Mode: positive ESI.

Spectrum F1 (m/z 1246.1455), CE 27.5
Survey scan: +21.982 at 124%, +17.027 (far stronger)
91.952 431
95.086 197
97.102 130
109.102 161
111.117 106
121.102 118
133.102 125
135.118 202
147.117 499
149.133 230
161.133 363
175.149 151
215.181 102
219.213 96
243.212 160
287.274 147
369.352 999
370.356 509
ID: Lipid CE 16:1 (C43H74O2, [2M+H]+); chains and positions are not fixed. Another ion of the same compound would help confirm this. Estimated probability 0.91. It comes off at 21.6 min.
Peak formulas, by exact mass: m/z 95.086 C7H11+ | m/z 97.102 C7H13+ | m/z 109.102 C8H13+ | m/z 111.117 C8H15+ | m/z 121.102 C9H13+ | m/z 133.102 C10H13+ | m/z 135.118 C10H15+ | m/z 147.117 C11H15+ | m/z 149.133 C11H17+ | m/z 161.133 C12H17+ | m/z 175.149 C13H19+ | m/z 215.181 C16H23+ | m/z 219.213 C16H27+ | m/z 243.212 C18H27+ | m/z 287.274 C21H35+ | m/z 369.352 C27H45+

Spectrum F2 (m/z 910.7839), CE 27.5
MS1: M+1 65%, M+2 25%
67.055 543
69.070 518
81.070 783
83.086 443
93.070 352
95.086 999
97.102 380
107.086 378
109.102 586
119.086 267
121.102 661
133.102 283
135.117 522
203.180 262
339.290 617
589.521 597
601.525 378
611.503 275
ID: C58H104NO6+; most likely C58H100O6 as [M+NH4]+. No structure assigned. Class: Glycerolipids. Estimated probability 0.99. It comes off at 20.4 min.
Peak formulas, by exact mass: m/z 67.055 C5H7+ | m/z 69.070 C5H9+ | m/z 81.070 C6H9+ | m/z 83.086 C6H11+ | m/z 93.070 C7H9+ | m/z 95.086 C7H11+ | m/z 97.102 C7H13+ | m/z 107.086 C8H11+ | m/z 109.102 C8H13+ | m/z 119.086 C9H11+ | m/z 121.102 C9H13+ | m/z 133.102 C10H13+ | m/z 135.117 C10H15+ | m/z 203.180 C15H23+ | m/z 339.290 C21H39O3+ | m/z 589.521 C38H69O4+ | m/z 601.525 C39H69O4+ | m/z 611.503 C40H67O4+

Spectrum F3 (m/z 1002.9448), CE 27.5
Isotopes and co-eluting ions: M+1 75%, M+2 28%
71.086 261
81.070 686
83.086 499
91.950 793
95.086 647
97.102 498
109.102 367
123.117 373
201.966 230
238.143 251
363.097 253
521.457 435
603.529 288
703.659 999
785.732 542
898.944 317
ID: Ion formula C64H124NO6+; adduct and structure open. Class: Glycerolipids. Estimated probability 0.99. It comes off at 22.4 min.
Peak formulas, by exact mass: m/z 71.086 C5H11+ | m/z 81.070 C6H9+ | m/z 83.086 C6H11+ | m/z 95.086 C7H11+ | m/z 97.102 C7H13+ | m/z 109.102 C8H13+ | m/z 123.117 C9H15+ | m/z 238.143 C13H20NO3+ | m/z 703.659 C46H87O4+

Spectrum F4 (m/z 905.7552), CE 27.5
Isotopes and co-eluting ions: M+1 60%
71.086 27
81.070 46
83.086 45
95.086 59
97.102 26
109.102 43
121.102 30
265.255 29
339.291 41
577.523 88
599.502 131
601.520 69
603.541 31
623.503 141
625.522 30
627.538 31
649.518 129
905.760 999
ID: C57H102NaO6+; most likely C57H102O6 as [M+Na]+. No structure assigned. Class: Glycerolipids. Estimated probability 0.91. It comes off at 20.9 min.
Peak formulas, by exact mass: m/z 71.086 C5H11+ | m/z 81.070 C6H9+ | m/z 83.086 C6H11+ | m/z 95.086 C7H11+ | m/z 97.102 C7H13+ | m/z 109.102 C8H13+ | m/z 121.102 C9H13+ | m/z 265.255 C18H33O+ | m/z 339.291 C21H39O3+ | m/z 603.541 C39H71O4+ | m/z 649.518 C41H70NaO4+ | m/z 905.760 C57H102NaO6+ precursor

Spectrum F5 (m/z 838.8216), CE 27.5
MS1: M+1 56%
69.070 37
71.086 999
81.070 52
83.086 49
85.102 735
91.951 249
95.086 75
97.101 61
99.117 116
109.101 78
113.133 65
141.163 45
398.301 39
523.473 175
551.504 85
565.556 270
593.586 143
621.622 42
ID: Ion formula probably C53H108NO5+. It comes off at 21.9 min.
Peak formulas, by exact mass: m/z 71.086 C5H11+ | m/z 81.070 C6H9+ | m/z 83.086 C6H11+ | m/z 85.102 C6H13+ | m/z 95.086 C7H11+ | m/z 97.101 C7H13+ | m/z 99.117 C7H15+ | m/z 109.101 C8H13+ | m/z 113.133 C8H17+ | m/z 141.163 C10H21+ | m/z 565.556 C37H73O3+ | m/z 593.586 C39H77O3+ | m/z 621.622 C41H81O3+

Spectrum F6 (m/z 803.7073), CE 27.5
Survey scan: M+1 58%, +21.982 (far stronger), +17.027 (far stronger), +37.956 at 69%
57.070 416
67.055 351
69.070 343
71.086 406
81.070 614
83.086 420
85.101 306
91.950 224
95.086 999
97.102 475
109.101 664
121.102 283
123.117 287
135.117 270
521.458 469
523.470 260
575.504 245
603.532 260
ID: C51H95O6+; most likely C51H94O6 as [M+H]+. No structure assigned. Class: Glycerolipids. Estimated probability 0.92. It comes off at 20.3 min.
Peak formulas, by exact mass: m/z 57.070 C4H9+ | m/z 67.055 C5H7+ | m/z 69.070 C5H9+ | m/z 71.086 C5H11+ | m/z 81.070 C6H9+ | m/z 83.086 C6H11+ | m/z 85.101 C6H13+ | m/z 95.086 C7H11+ | m/z 97.102 C7H13+ | m/z 109.101 C8H13+ | m/z 121.102 C9H13+ | m/z 123.117 C9H15+ | m/z 135.117 C10H15+ | m/z 521.458 C33H61O4+ | m/z 523.470 C33H63O4+ | m/z 575.504 C37H67O4+ | m/z 603.532 C39H71O4+

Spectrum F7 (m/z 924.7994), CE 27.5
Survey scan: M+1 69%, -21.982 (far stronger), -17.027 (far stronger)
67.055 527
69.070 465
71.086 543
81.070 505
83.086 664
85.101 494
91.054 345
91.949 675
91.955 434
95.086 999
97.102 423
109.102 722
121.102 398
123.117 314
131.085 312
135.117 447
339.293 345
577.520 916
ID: Ion formula C57H107NNaO6+; adduct and structure open. Another ion of the same compound would help confirm this. Estimated probability 0.96. It comes off at 21.0 min.
Peak formulas, by exact mass: m/z 67.055 C5H7+ | m/z 69.070 C5H9+ | m/z 71.086 C5H11+ | m/z 81.070 C6H9+ | m/z 83.086 C6H11+ | m/z 85.101 C6H13+ | m/z 91.054 C7H7+ | m/z 95.086 C7H11+ | m/z 97.102 C7H13+ | m/z 109.102 C8H13+ | m/z 121.102 C9H13+ | m/z 123.117 C9H15+ | m/z 131.085 C10H11+ | m/z 135.117 C10H15+

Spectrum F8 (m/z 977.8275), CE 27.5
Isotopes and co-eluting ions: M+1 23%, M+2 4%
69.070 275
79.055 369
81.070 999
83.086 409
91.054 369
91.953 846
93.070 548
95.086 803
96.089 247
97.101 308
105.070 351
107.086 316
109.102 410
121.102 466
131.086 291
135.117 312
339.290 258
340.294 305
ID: Ion formula C62H109N2O6+; adduct and structure open. Another ion of the same compound would help confirm this. Estimated probability 0.94. It comes off at 20.6 min.
Peak formulas, by exact mass: m/z 69.070 C5H9+ | m/z 79.055 C6H7+ | m/z 81.070 C6H9+ | m/z 83.086 C6H11+ | m/z 91.054 C7H7+ | m/z 93.070 C7H9+ | m/z 95.086 C7H11+ | m/z 97.101 C7H13+ | m/z 105.070 C8H9+ | m/z 107.086 C8H11+ | m/z 109.102 C8H13+ | m/z 121.102 C9H13+ | m/z 131.086 C10H11+ | m/z 135.117 C10H15+ | m/z 339.290 C21H39O3+

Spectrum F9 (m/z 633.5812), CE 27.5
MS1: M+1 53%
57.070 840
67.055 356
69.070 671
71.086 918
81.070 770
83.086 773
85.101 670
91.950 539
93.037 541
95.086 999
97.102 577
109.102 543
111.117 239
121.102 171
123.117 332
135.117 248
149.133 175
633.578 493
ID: Ion formula C41H77O4+; adduct and structure open. Class: Glycerolipids. Estimated probability 0.93. It comes off at 21.7 min.
Peak formulas, by exact mass: m/z 57.070 C4H9+ | m/z 67.055 C5H7+ | m/z 69.070 C5H9+ | m/z 71.086 C5H11+ | m/z 81.070 C6H9+ | m/z 83.086 C6H11+ | m/z 85.101 C6H13+ | m/z 95.086 C7H11+ | m/z 97.102 C7H13+ | m/z 109.102 C8H13+ | m/z 111.117 C8H15+ | m/z 121.102 C9H13+ | m/z 123.117 C9H15+ | m/z 135.117 C10H15+ | m/z 149.133 C11H17+ | m/z 633.578 C41H77O4+ precursor

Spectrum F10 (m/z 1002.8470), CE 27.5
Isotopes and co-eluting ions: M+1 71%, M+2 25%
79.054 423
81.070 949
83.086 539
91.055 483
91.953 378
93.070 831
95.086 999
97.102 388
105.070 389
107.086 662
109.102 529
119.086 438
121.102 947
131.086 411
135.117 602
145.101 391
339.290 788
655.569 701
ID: Level 3: TG 62:9 | C65H108O6 | [M+NH4]+. It comes off at 20.9 min.
Peak formulas, by exact mass: m/z 79.054 C6H7+ | m/z 81.070 C6H9+ | m/z 83.086 C6H11+ | m/z 91.055 C7H7+ | m/z 93.070 C7H9+ | m/z 95.086 C7H11+ | m/z 97.102 C7H13+ | m/z 105.070 C8H9+ | m/z 107.086 C8H11+ | m/z 109.102 C8H13+ | m/z 119.086 C9H11+ | m/z 121.102 C9H13+ | m/z 131.086 C10H11+ | m/z 135.117 C10H15+ | m/z 145.101 C11H13+ | m/z 339.290 C21H39O3+ | m/z 655.569 C43H75O4+

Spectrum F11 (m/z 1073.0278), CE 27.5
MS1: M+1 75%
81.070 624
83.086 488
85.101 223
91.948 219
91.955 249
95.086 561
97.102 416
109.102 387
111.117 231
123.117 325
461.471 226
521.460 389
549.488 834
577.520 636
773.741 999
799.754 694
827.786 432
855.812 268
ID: C69H134NO6+; most likely C69H130O6 as [M+NH4]+. No structure assigned. Class: Glycerolipids. Estimated probability 0.96. It comes off at 23.1 min.
Peak formulas, by exact mass: m/z 81.070 C6H9+ | m/z 83.086 C6H11+ | m/z 85.101 C6H13+ | m/z 95.086 C7H11+ | m/z 97.102 C7H13+ | m/z 109.102 C8H13+ | m/z 111.117 C8H15+ | m/z 123.117 C9H15+ | m/z 461.471 C32H61O+ | m/z 773.741 C51H97O4+ | m/z 799.754 C53H99O4+ | m/z 827.786 C55H103O4+ | m/z 855.812 C57H107O4+

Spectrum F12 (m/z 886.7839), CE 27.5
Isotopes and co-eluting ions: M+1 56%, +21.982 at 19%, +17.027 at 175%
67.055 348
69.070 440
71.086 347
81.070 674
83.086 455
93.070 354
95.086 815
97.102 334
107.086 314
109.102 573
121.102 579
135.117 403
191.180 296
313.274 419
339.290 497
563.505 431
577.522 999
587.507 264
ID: Ion formula C56H104NO6+; adduct and structure open. Class: Glycerolipids. Estimated probability 0.99. It comes off at 20.7 min.
Peak formulas, by exact mass: m/z 67.055 C5H7+ | m/z 69.070 C5H9+ | m/z 71.086 C5H11+ | m/z 81.070 C6H9+ | m/z 83.086 C6H11+ | m/z 93.070 C7H9+ | m/z 95.086 C7H11+ | m/z 97.102 C7H13+ | m/z 107.086 C8H11+ | m/z 109.102 C8H13+ | m/z 121.102 C9H13+ | m/z 135.117 C10H15+ | m/z 191.180 C14H23+ | m/z 313.274 C19H37O3+ | m/z 339.290 C21H39O3+ | m/z 563.505 C36H67O4+ | m/z 577.522 C37H69O4+ | m/z 587.507 C38H67O4+

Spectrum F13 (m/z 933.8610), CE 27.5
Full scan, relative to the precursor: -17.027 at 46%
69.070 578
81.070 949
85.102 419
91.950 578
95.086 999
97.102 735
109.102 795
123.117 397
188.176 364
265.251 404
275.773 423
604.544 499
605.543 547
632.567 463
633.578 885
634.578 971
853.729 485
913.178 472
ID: Ion formula C58H113N2O6+; adduct and structure open. Another ion of the same compound would help confirm this. Estimated probability 0.96. It comes off at 21.5 min.
Peak formulas, by exact mass: m/z 69.070 C5H9+ | m/z 81.070 C6H9+ | m/z 85.102 C6H13+ | m/z 95.086 C7H11+ | m/z 97.102 C7H13+ | m/z 109.102 C8H13+ | m/z 123.117 C9H15+ | m/z 265.251 C18H33O+ | m/z 605.543 C34H73N2O6+ | m/z 632.567 C40H74NO4+ | m/z 634.578 C40H76NO4+

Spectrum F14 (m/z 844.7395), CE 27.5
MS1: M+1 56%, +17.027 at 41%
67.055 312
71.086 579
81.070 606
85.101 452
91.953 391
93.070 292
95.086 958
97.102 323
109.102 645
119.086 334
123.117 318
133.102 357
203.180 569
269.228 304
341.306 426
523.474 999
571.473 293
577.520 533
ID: Ion formula C53H98NO6+; adduct and structure open. Estimated probability 0.99. It comes off at 20.3 min.
Peak formulas, by exact mass: m/z 67.055 C5H7+ | m/z 71.086 C5H11+ | m/z 81.070 C6H9+ | m/z 85.101 C6H13+ | m/z 93.070 C7H9+ | m/z 95.086 C7H11+ | m/z 97.102 C7H13+ | m/z 109.102 C8H13+ | m/z 119.086 C9H11+ | m/z 123.117 C9H15+ | m/z 133.102 C10H13+ | m/z 203.180 C15H23+ | m/z 269.228 C20H29+ | m/z 341.306 C21H41O3+ | m/z 523.474 C33H63O4+ | m/z 571.473 C37H63O4+ | m/z 577.520 C37H69O4+

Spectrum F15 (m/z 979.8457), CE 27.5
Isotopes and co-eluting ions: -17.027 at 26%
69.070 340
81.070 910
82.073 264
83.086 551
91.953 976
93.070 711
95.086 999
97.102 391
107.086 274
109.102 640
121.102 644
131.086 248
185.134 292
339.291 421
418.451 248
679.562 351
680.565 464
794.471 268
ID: Ion formula C62H111N2O6+; adduct and structure open. Another ion of the same compound would help confirm this. Estimated probability 0.98. It comes off at 20.9 min.
Peak formulas, by exact mass: m/z 69.070 C5H9+ | m/z 81.070 C6H9+ | m/z 83.086 C6H11+ | m/z 93.070 C7H9+ | m/z 95.086 C7H11+ | m/z 97.102 C7H13+ | m/z 107.086 C8H11+ | m/z 109.102 C8H13+ | m/z 121.102 C9H13+ | m/z 131.086 C10H11+ | m/z 185.134 C14H17+ | m/z 339.291 C21H39O3+ | m/z 679.562 C40H75N2O6+ | m/z 680.565 C44H74NO4+

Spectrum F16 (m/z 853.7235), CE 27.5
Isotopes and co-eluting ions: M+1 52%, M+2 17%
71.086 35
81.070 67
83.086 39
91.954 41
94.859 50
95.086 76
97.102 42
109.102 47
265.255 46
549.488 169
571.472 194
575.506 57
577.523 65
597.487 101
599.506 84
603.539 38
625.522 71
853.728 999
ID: C53H98NaO6+; most likely C53H98O6 as [M+Na]+. No structure assigned. Class: Glycerolipids. Estimated probability 0.91. It comes off at 20.7 min.
Peak formulas, by exact mass: m/z 71.086 C5H11+ | m/z 81.070 C6H9+ | m/z 83.086 C6H11+ | m/z 95.086 C7H11+ | m/z 97.102 C7H13+ | m/z 109.102 C8H13+ | m/z 265.255 C18H33O+ | m/z 597.487 C37H66NaO4+ | m/z 625.522 C39H70NaO4+ | m/z 853.728 C53H98NaO6+ precursor

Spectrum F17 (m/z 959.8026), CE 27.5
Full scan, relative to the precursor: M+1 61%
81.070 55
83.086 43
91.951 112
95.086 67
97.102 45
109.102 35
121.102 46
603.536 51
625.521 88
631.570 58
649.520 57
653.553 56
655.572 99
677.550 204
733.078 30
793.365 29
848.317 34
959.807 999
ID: C61H108NaO6+; most likely C61H108O6 as [M+Na]+. No structure assigned. Estimated probability 0.91. It comes off at 21.2 min.
Peak formulas, by exact mass: m/z 81.070 C6H9+ | m/z 83.086 C6H11+ | m/z 95.086 C7H11+ | m/z 97.102 C7H13+ | m/z 109.102 C8H13+ | m/z 121.102 C9H13+ | m/z 655.572 C43H75O4+ | m/z 959.807 C61H108NaO6+ precursor

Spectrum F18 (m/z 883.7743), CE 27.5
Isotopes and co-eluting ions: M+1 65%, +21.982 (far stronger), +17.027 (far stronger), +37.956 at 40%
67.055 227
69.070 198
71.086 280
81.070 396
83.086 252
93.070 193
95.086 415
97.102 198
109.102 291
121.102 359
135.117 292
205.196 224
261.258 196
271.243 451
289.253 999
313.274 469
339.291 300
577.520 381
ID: C57H103O6+; most likely C57H102O6 as [M+H]+. No structure assigned. Estimated probability 0.95. It comes off at 20.9 min.
Peak formulas, by exact mass: m/z 67.055 C5H7+ | m/z 69.070 C5H9+ | m/z 71.086 C5H11+ | m/z 81.070 C6H9+ | m/z 83.086 C6H11+ | m/z 93.070 C7H9+ | m/z 95.086 C7H11+ | m/z 97.102 C7H13+ | m/z 109.102 C8H13+ | m/z 121.102 C9H13+ | m/z 135.117 C10H15+ | m/z 205.196 C15H25+ | m/z 261.258 C19H33+ | m/z 271.243 C20H31+ | m/z 289.253 C20H33O+ | m/z 313.274 C19H37O3+ | m/z 339.291 C21H39O3+ | m/z 577.520 C37H69O4+

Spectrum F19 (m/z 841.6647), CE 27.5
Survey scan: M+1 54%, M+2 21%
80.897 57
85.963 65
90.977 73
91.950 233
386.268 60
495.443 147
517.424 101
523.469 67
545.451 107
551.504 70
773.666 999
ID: Ion formula probably C51H94KO6+. It comes off at 20.2 min.
Peak formulas, by exact mass: m/z 495.443 C31H59O4+ | m/z 517.424 C33H57O4+ | m/z 523.469 C35H64K+ | m/z 551.504 C35H67O4+

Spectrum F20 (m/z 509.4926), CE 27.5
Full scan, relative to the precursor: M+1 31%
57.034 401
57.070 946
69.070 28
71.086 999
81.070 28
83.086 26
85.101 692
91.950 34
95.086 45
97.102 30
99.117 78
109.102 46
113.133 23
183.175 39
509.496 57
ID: Ion formula probably C33H65O3+. Estimated probability 0.80. It comes off at 21.3 min.
Peak formulas, by exact mass: m/z 57.034 C3H5O+ | m/z 57.070 C4H9+ | m/z 71.086 C5H11+ | m/z 85.101 C6H13+ | m/z 95.086 C7H11+ | m/z 99.117 C7H15+ | m/z 109.102 C8H13+ | m/z 509.496 C33H65O3+ precursor

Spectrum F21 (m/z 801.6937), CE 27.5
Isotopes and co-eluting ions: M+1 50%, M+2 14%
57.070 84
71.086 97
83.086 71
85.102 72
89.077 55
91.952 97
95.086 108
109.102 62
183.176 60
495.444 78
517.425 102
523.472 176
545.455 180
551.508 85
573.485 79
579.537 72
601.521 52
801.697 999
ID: Ion formula probably C49H94NaO6+. It comes off at 20.8 min.
Peak formulas, by exact mass: m/z 57.070 C4H9+ | m/z 71.086 C5H11+ | m/z 83.086 C6H11+ | m/z 85.102 C6H13+ | m/z 95.086 C7H11+ | m/z 109.102 C8H13+ | m/z 183.176 C12H23O+ | m/z 517.425 C31H58NaO4+ | m/z 545.455 C33H62NaO4+ | m/z 551.508 C35H67O4+ | m/z 573.485 C35H66NaO4+ | m/z 601.521 C37H70NaO4+ | m/z 801.697 C49H94NaO6+ precursor

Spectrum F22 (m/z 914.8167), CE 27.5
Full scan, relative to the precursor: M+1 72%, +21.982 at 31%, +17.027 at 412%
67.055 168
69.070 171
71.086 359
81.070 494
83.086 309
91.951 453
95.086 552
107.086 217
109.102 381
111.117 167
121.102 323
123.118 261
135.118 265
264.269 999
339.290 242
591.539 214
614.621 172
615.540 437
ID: Ion formula C58H108NO6+; adduct and structure open. Class: Glycerolipids. Estimated probability 0.99. It comes off at 21.2 min.
Peak formulas, by exact mass: m/z 67.055 C5H7+ | m/z 69.070 C5H9+ | m/z 71.086 C5H11+ | m/z 81.070 C6H9+ | m/z 83.086 C6H11+ | m/z 95.086 C7H11+ | m/z 107.086 C8H11+ | m/z 109.102 C8H13+ | m/z 111.117 C8H15+ | m/z 121.102 C9H13+ | m/z 123.118 C9H15+ | m/z 135.118 C10H15+ | m/z 264.269 C18H34N+ | m/z 339.290 C21H39O3+ | m/z 591.539 C38H71O4+ | m/z 614.621 C42H80NO+ | m/z 615.540 C40H71O4+

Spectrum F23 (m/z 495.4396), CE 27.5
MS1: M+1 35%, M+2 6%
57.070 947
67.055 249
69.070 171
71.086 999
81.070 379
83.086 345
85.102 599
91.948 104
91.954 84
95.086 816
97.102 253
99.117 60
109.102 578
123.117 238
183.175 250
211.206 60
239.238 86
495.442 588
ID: Ion formula C31H59O4+; adduct and structure open. Class: Glycerolipids. May be an in-source fragment. Estimated probability 1.00. It comes off at 20.4 min.
Peak formulas, by exact mass: m/z 57.070 C4H9+ | m/z 67.055 C5H7+ | m/z 69.070 C5H9+ | m/z 71.086 C5H11+ | m/z 81.070 C6H9+ | m/z 83.086 C6H11+ | m/z 85.102 C6H13+ | m/z 95.086 C7H11+ | m/z 97.102 C7H13+ | m/z 99.117 C7H15+ | m/z 109.102 C8H13+ | m/z 123.117 C9H15+ | m/z 183.175 C12H23O+ | m/z 211.206 C14H27O+ | m/z 239.238 C16H31O+ | m/z 495.442 C31H59O4+ precursor

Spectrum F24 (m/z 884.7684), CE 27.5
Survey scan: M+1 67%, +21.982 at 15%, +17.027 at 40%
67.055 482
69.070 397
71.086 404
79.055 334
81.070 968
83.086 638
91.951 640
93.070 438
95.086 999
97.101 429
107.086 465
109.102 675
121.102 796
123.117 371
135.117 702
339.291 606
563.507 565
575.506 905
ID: Level 3: TG 53:5 | C56H98O6 | [M+NH4]+. It comes off at 20.3 min.
Peak formulas, by exact mass: m/z 67.055 C5H7+ | m/z 69.070 C5H9+ | m/z 71.086 C5H11+ | m/z 79.055 C6H7+ | m/z 81.070 C6H9+ | m/z 83.086 C6H11+ | m/z 93.070 C7H9+ | m/z 95.086 C7H11+ | m/z 97.101 C7H13+ | m/z 107.086 C8H11+ | m/z 109.102 C8H13+ | m/z 121.102 C9H13+ | m/z 123.117 C9H15+ | m/z 135.117 C10H15+ | m/z 339.291 C21H39O3+ | m/z 563.507 C36H67O4+ | m/z 575.506 C37H67O4+

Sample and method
Organism: Mus musculus
Instrument: Thermo Q Exactive Orbitrap
Study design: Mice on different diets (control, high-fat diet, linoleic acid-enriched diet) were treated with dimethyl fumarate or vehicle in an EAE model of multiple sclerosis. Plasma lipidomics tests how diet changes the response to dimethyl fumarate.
This injection: medium: linoleic acid-enriched diet; treatment: dimethyl fumarate; material: blood plasma; chromatography: Reversed phase; Thermo Acclaim C30 (150 x 2.1mm,3um); sample source: Plasma
Title: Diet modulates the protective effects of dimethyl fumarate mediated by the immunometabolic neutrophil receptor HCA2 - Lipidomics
